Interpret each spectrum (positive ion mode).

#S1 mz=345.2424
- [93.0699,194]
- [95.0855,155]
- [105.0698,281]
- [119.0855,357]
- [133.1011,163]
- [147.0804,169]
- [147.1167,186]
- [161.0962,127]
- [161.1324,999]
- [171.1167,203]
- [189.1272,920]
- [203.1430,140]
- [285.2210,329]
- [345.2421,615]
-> Level 3: related to FA 20:5 ethyl ester, with +O -H2 (+13.9793 Da). Formula C22H32O3, [M+H]+. The scaffold is a hypothesis. Retention 6.9 min.
Annotated peaks: 93.0699 C7H9+; 95.0855 C7H11+; 105.0698 C8H9+; 119.0855 C9H11+; 147.0804 C10H11O+; 161.0962 C11H13O+; 161.1324 C12H17+; 171.1167 C13H15+; 189.1272 C13H17O+; 203.1430 C14H19O+; 285.2210 C20H29O+ loss of C2H4O2; 345.2421 C22H33O3+ precursor

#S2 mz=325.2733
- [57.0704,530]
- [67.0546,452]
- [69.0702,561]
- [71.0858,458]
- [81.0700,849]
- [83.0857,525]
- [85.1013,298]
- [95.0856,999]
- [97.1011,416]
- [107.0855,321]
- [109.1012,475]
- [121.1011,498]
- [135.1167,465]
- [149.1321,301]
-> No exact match. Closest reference: FA 18:1 ([M+H]+ 283.2632), shifted by +42.0106 (+C2H2O). Formula C20H36O3, [M+H]+. Treat the relationship as a lead only. Retention 7.3 min.
Annotated peaks: 57.0704 C4H9+; 67.0546 C5H7+; 69.0702 C5H9+; 71.0858 C5H11+; 81.0700 C6H9+; 83.0857 C6H11+; 85.1013 C6H13+; 95.0856 C7H11+; 97.1011 C7H13+; 107.0855 C8H11+; 109.1012 C8H13+; 135.1167 C10H15+; 149.1321 C11H17+

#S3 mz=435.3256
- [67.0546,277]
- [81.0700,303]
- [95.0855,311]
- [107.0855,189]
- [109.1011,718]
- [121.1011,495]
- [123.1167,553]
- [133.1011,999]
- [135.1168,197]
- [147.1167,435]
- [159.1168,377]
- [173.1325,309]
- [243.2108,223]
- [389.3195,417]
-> No confident match or formula. Retention 7.7 min.

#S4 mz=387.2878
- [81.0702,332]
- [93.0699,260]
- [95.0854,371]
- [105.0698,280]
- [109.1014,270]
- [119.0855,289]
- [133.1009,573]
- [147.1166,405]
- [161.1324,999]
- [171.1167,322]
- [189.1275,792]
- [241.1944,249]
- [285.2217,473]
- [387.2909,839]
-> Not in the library, but it fragments like FA 20:5 ethyl ester offset by +56.0262 = +C3H4O. Ion C25H39O3+, neutral C25H38O3. The formula is firmer than the structure. Retention 8.0 min.
Annotated peaks: 81.0702 C6H9+; 93.0699 C7H9+; 95.0854 C7H11+; 105.0698 C8H9+; 109.1014 C8H13+; 119.0855 C9H11+; 161.1324 C12H17+; 171.1167 C13H15+; 189.1275 C13H17O+; 285.2217 C20H29O+; 387.2909 C25H39O3+ precursor

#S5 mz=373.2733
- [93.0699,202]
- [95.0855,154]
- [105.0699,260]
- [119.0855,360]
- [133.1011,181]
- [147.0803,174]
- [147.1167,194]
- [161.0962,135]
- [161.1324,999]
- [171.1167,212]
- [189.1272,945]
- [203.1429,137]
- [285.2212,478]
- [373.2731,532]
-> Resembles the [M+H]+ spectrum of FA 20:5 ethyl ester (m/z 331.2632); the precursor differs by +C2H2O. Likely C24H36O3, observed as [M+H]+. The scaffold is a hypothesis. Retention 7.7 min.
Annotated peaks: 93.0699 C7H9+; 95.0855 C7H11+; 105.0699 C8H9+; 119.0855 C9H11+; 147.0803 C10H11O+; 161.0962 C11H13O+; 161.1324 C12H17+; 171.1167 C13H15+; 189.1272 C13H17O+; 203.1429 C14H19O+; 285.2212 C20H29O+ loss of C4H8O2; 373.2731 C24H37O3+ precursor

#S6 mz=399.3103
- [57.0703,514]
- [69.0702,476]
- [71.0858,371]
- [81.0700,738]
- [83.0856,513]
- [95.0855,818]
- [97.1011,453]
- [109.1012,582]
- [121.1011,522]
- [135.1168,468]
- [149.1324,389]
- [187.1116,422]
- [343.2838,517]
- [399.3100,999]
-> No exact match. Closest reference: MG 18:1 ([M+H]+ 357.2999), shifted by +42.0106 (+C2H2O). Likely C23H42O5, observed as [M+H]+. The formula is firmer than the structure. Retention 6.9 min.
Annotated peaks: 57.0703 C4H9+; 69.0702 C5H9+; 71.0858 C5H11+; 81.0700 C6H9+; 83.0856 C6H11+; 95.0855 C7H11+; 97.1011 C7H13+; 109.1012 C8H13+; 135.1168 C10H15+; 149.1324 C11H17+; 399.3100 C23H43O5+ precursor

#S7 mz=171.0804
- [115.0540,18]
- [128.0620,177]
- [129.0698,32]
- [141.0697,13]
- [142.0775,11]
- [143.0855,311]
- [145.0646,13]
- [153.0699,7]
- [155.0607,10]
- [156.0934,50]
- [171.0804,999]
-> Composition C12H11O+; not identified further. Likely class: Naphthalenes. Estimated probability 1.00. Retention 7.0 min.
Annotated peaks: 115.0540 C9H7+ loss of C3H4O; 128.0620 C10H8+•; 129.0698 C10H9+ loss of C2H2O; 141.0697 C11H9+ loss of CH2O; 143.0855 C11H11+ loss of CO; 145.0646 C10H9O+ loss of C2H2; 171.0804 C12H11O+ precursor

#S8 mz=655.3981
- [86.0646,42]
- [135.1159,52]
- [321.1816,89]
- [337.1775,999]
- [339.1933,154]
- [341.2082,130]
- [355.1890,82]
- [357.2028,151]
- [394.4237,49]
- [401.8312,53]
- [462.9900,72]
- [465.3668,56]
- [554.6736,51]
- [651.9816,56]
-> C40H56NaO6+; most likely C40H56O6 as [M+Na]+. No structure assigned. Estimated probability 0.94. Retention 8.3 min.
Annotated peaks: 135.1159 C10H15+; 321.1816 C20H26NaO2+; 337.1775 C20H26NaO3+; 339.1933 C20H28NaO3+; 341.2082 C20H30NaO3+; 355.1890 C20H28NaO4+; 357.2028 C20H30NaO4+
Chance of each structure for C40H56O6 [M+Na]+: Persianone, CC1=C(CCc2ccoc2)C2(C)CCCC(C)(C)C2C(=O)C1OC1C(=O)C2C(C)(C)CCCC2(C)C(O)(CCc2ccoc2)C1C 14%; CC(C)c1cc2c(c3c1OC1C4=C(CC5(O)CCCC(C)(C)C5CC4)C(=O)C(=O)C1(C(C)C)O3)CC1(O)CCCC(C)(C)C1CC2 13%; CC(C)c1cc2c(c3c1OC1(C(C)C)C(=O)C(=O)C4=C(CCC5C(C)(C)CCCC5(O)C4)C1O3)CC1(O)CCCC(C)(C)C1CC2 6%; C=C1CCC2C(C)(C)C=CCC2(C)C1CC=C1C(=O)OC(OC(=O)CC(C=O)=CCC2C(=C)CCC3C(C)(C)CCCC23C)C1O (in silico) 3%; something else 64%

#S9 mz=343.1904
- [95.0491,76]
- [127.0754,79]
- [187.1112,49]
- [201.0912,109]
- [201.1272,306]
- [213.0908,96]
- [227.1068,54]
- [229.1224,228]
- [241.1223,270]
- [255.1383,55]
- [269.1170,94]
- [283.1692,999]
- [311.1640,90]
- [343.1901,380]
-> Composition C21H27O4+; not identified further. Estimated probability 1.00. Retention 7.4 min.
Annotated peaks: 95.0491 C6H7O+; 127.0754 C7H11O2+; 187.1112 C13H15O+; 201.0912 C13H13O2+; 201.1272 C14H17O+; 213.0908 C14H13O2+; 227.1068 C15H15O2+; 229.1224 C15H17O2+; 241.1223 C16H17O2+; 255.1383 C17H19O2+ loss of C4H8O2; 269.1170 C17H17O3+ loss of C4H10O; 283.1692 C19H23O2+ loss of C2H4O2; 311.1640 C20H23O3+ loss of CH4O; 343.1901 C21H27O4+ precursor

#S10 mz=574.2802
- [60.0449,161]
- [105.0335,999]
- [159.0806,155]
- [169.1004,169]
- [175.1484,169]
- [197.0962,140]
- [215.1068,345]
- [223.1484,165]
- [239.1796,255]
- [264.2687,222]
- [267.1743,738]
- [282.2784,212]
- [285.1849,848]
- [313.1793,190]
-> C34H40NO7+; most likely C34H36O7 as [M+NH4]+. No structure assigned. Likely class: Prenol lipids. Estimated probability 0.99. Retention 7.4 min.
Annotated peaks: 105.0335 C7H5O+; 159.0806 C11H11O+; 169.1004 C13H13+; 175.1484 C13H19+; 197.0962 C14H13O+; 215.1068 C14H15O2+; 223.1484 C17H19+; 239.1796 C18H23+; 267.1743 C19H23O+; 285.1849 C19H25O2+; 313.1793 C20H25O3+
Chance of each structure for C34H36O7 [M+NH4]+: Scabronine C, CC(C)C1=C2C3CC(OC(=O)c4ccccc4)C(COC(=O)c4ccccc4)=CC(=O)C3(C)CCC2(C(=O)O)CC1 21%; C=C1C2CCC3C4(C)CCCC(C)(C(=O)O)C4C(OC(=O)c4ccccc4)C(=O)C3(C2)C1OC(=O)c1ccccc1 (in silico) 3%; something else 76%

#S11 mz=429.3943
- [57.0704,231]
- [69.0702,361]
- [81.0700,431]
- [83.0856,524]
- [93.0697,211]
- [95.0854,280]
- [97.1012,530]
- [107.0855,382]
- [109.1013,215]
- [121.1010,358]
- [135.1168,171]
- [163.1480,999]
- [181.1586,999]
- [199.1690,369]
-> C26H53O4+; most likely C26H52O4 as [M+H]+. No structure assigned. Likely class: Fatty Acyls. Estimated probability 0.96. Retention 8.3 min.
Annotated peaks: 57.0704 C4H9+; 69.0702 C5H9+; 81.0700 C6H9+; 83.0856 C6H11+; 93.0697 C7H9+; 95.0854 C7H11+; 97.1012 C7H13+; 107.0855 C8H11+; 109.1013 C8H13+; 135.1168 C10H15+; 163.1480 C12H19+; 181.1586 C12H21O+; 199.1690 C12H23O2+

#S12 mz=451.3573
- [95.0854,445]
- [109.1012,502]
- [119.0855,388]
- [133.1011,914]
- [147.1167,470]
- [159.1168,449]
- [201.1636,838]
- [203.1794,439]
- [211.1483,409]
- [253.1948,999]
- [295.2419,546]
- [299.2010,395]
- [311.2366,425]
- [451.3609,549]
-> No annotation. Retention 8.2 min.

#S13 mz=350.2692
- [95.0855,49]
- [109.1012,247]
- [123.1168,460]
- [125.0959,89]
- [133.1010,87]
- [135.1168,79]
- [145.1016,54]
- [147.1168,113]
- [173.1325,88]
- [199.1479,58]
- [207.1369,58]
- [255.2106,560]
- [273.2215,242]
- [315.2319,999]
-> C21H36NO3+; most likely C21H32O3 as [M+NH4]+. No structure assigned. Estimated probability 0.99. Retention 7.6 min.
Annotated peaks: 95.0855 C7H11+; 109.1012 C8H13+; 123.1168 C9H15+; 125.0959 C8H13O+; 135.1168 C10H15+; 173.1325 C13H17+; 207.1369 C13H19O2+; 255.2106 C19H27+ loss of C2H9NO3; 273.2215 C19H29O+ loss of C2H7NO2; 315.2319 C21H31O2+ loss of H2O + NH3
Chance of each structure for C21H32O3 [M+NH4]+: COC(=O)C1(C)CCCC2(C)C3CCC4(C(C)C)OC4C3=CCC12 7%; COC(=O)C1(C)CCCC2(C)C1CC=C1C=C(C(C)C)CCC12O 5%; something else 88%

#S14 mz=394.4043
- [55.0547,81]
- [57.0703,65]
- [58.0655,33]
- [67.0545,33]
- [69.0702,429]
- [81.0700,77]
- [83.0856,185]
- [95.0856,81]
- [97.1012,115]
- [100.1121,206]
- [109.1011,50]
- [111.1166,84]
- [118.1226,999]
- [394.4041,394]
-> Composition C26H52NO+; not identified further. Estimated probability 0.94. Retention 7.8 min.
Annotated peaks: 55.0547 C4H7+; 57.0703 C4H9+; 69.0702 C5H9+; 81.0700 C6H9+; 83.0856 C6H11+; 95.0856 C7H11+; 97.1012 C7H13+; 100.1121 C6H14N+; 109.1011 C8H13+; 111.1166 C8H15+; 118.1226 C6H16NO+; 394.4041 C26H52NO+ precursor

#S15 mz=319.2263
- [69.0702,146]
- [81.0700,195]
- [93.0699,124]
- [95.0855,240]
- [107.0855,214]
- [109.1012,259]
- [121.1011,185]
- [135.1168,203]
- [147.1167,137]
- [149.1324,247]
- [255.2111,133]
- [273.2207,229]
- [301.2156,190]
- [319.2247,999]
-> No confident match or formula. Retention 7.2 min.

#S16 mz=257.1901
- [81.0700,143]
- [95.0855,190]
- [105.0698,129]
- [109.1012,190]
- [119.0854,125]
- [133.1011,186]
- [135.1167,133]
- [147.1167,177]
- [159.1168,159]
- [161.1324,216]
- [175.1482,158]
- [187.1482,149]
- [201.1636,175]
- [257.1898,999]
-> Level 3: related to the [M+H-H2O]+ ion of 7-hydroxy-10-(hydroxymethyl)-4,8,11,15-tetramethylbicyclo[11.2.0]pentadeca-4,8,14-trien-6-one, CC1=CC(=O)C(O)C(C)=CC(CO)C(C)CC2C=C(C)C2CC1, with -C2H4O (-44.0262 Da). Ion formula C18H25O+. The link is tentative. Retention 6.8 min.
Annotated peaks: 81.0700 C6H9+; 95.0855 C7H11+; 105.0698 C8H9+; 109.1012 C8H13+; 119.0854 C9H11+; 135.1167 C10H15+; 161.1324 C12H17+ loss of C6H8O; 175.1482 C13H19+ loss of C5H6O; 187.1482 C14H19+ loss of C4H6O; 201.1636 C15H21+ loss of C3H4O; 257.1898 C18H25O+ precursor

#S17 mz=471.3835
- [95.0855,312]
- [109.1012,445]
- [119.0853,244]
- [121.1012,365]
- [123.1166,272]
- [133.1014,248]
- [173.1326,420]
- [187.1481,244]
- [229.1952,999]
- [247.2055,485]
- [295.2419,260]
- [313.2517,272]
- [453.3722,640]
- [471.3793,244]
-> C31H51O3+; most likely C31H50O3 as [M+H]+. No structure assigned. Likely class: Prenol lipids. Estimated probability 0.85. Retention 8.4 min.
Annotated peaks: 95.0855 C7H11+; 109.1012 C8H13+; 119.0853 C9H11+; 123.1166 C9H15+; 173.1326 C13H17+; 187.1481 C14H19+; 229.1952 C17H25+; 247.2055 C17H27O+; 295.2419 C22H31+; 313.2517 C22H33O+; 453.3722 C31H49O2+ loss of H2O; 471.3793 C31H51O3+ precursor
Chance of each structure for C31H50O3 [M+H]+: Eburicoic acid, C=C(CCC(C(=O)O)C1CCC2(C)C3=C(CCC12C)C1(C)CCC(O)C(C)(C)C1CC3)C(C)C 31%; COC(=O)C(CCC=C(C)C)C1CCC2(C)C3=C(CCC12C)C1(C)CCC(O)C(C)(C)C1CC3 15%; C=C(CCC(OC=O)C1CCC2(C)C3=C(CCC12C)C1(C)CCC(O)C(C)(C)C1CC3)C(C)C 5%; something else 49%

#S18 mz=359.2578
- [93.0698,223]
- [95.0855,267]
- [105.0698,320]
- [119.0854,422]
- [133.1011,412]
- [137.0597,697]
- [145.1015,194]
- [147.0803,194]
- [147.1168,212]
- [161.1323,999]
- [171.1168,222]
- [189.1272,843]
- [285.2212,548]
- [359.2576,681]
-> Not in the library, but it fragments like FA 20:5 ethyl ester offset by +27.9949 = +CO. Ion C23H35O3+, neutral C23H34O3. The link is tentative. Retention 7.4 min.
Annotated peaks: 93.0698 C7H9+; 95.0855 C7H11+; 105.0698 C8H9+; 119.0854 C9H11+; 147.0803 C10H11O+; 161.1323 C12H17+; 171.1168 C13H15+; 189.1272 C13H17O+; 285.2212 C20H29O+ loss of C3H6O2; 359.2576 C23H35O3+ precursor

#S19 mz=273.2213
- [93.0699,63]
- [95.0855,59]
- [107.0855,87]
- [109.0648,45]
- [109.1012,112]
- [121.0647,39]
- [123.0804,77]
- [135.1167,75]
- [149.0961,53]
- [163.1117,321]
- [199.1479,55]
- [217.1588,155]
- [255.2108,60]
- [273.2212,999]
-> Composition C19H29O+; not identified further. Estimated probability 1.00. Retention 7.6 min.
Annotated peaks: 93.0699 C7H9+; 95.0855 C7H11+; 107.0855 C8H11+; 109.0648 C7H9O+; 109.1012 C8H13+; 121.0647 C8H9O+; 123.0804 C8H11O+; 135.1167 C10H15+; 149.0961 C10H13O+; 163.1117 C11H15O+; 199.1479 C15H19+ loss of C4H10O; 217.1588 C15H21O+ loss of C4H8; 255.2108 C19H27+ loss of H2O; 273.2212 C19H29O+ precursor

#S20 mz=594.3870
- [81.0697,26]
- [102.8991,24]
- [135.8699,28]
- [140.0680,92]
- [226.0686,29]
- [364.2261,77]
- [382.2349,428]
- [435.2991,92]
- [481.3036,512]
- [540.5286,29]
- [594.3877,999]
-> C33H53N3NaO5+; most likely C33H53N3O5 as [M+Na]+. No structure assigned. This ion alone may not settle the call. Estimated probability 0.92. Retention 7.9 min.
Annotated peaks: 81.0697 C6H9+; 140.0680 C5H11NNaO2+; 226.0686 C8H13NNaO5+; 364.2261 C24H30NO2+; 382.2349 C22H33NNaO3+; 481.3036 C27H42N2NaO4+; 594.3877 C33H53N3NaO5+ precursor

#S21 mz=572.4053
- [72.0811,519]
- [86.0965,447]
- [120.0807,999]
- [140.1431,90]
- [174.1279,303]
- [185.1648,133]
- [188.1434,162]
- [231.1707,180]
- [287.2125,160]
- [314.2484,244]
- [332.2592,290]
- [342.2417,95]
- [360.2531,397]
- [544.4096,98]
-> C33H54N3O5+; most likely C33H53N3O5 as [M+H]+. No structure assigned. Estimated probability 0.99. Retention 8.0 min.
Annotated peaks: 72.0811 C4H10N+; 86.0965 C5H12N+; 120.0807 C8H10N+; 140.1431 C9H18N+; 174.1279 C12H16N+; 185.1648 C10H21N2O+; 188.1434 C13H18N+; 231.1707 C11H23N2O3+; 287.2125 C18H27N2O+; 314.2484 C21H32NO+; 332.2592 C21H34NO2+; 342.2417 C22H32NO2+; 360.2531 C22H34NO3+; 544.4096 C32H54N3O4+ loss of CO

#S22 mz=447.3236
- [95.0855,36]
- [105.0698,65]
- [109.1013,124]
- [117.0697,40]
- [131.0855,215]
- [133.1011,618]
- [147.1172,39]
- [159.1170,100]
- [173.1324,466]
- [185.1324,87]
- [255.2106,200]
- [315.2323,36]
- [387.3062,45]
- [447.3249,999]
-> Composition C29H44NaO2+; not identified further. This ion alone may not settle the call. Estimated probability 0.93. Retention 8.4 min.
Annotated peaks: 95.0855 C7H11+; 105.0698 C8H9+; 109.1013 C8H13+; 117.0697 C9H9+; 173.1324 C13H17+; 185.1324 C14H17+; 255.2106 C19H27+; 315.2323 C21H31O2+; 447.3249 C29H44NaO2+ precursor

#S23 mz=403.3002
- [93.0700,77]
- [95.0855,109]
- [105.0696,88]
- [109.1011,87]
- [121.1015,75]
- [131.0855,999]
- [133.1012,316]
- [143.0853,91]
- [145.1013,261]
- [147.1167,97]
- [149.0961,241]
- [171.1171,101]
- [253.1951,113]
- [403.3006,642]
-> The ion is best explained as C29H39O+. Retention 7.8 min.
Annotated peaks: 93.0700 C7H9+; 95.0855 C7H11+; 105.0696 C8H9+; 109.1011 C8H13+; 143.0853 C11H11+; 149.0961 C10H13O+; 171.1171 C13H15+; 253.1951 C19H25+; 403.3006 C29H39O+ precursor

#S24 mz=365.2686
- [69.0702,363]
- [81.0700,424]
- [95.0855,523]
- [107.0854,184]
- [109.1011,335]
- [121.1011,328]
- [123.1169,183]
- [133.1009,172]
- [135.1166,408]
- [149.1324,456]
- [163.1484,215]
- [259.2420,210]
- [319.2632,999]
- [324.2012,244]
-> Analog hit: bempedoic acid | CC(C)(CCCCCC(O)CCCCCC(C)(C)C(=O)O)C(=O)O | [M+H-2H2O]+ | delta +56.0262 | +C3H4O. That gives C22H37O4+. The scaffold is a hypothesis. Retention 7.1 min.
Annotated peaks: 69.0702 C5H9+; 81.0700 C6H9+; 95.0855 C7H11+; 107.0854 C8H11+; 109.1011 C8H13+; 123.1169 C9H15+; 135.1166 C10H15+; 149.1324 C11H17+; 163.1484 C12H19+; 319.2632 C21H35O2+ loss of CH2O2

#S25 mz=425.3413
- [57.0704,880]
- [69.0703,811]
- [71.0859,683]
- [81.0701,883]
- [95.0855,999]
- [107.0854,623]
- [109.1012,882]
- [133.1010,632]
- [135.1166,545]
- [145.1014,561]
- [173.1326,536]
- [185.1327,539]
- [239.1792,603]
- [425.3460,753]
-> Not annotated. Retention 7.8 min.

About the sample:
Source given for the study: environmental samples
Instrument: Q Exactive
Study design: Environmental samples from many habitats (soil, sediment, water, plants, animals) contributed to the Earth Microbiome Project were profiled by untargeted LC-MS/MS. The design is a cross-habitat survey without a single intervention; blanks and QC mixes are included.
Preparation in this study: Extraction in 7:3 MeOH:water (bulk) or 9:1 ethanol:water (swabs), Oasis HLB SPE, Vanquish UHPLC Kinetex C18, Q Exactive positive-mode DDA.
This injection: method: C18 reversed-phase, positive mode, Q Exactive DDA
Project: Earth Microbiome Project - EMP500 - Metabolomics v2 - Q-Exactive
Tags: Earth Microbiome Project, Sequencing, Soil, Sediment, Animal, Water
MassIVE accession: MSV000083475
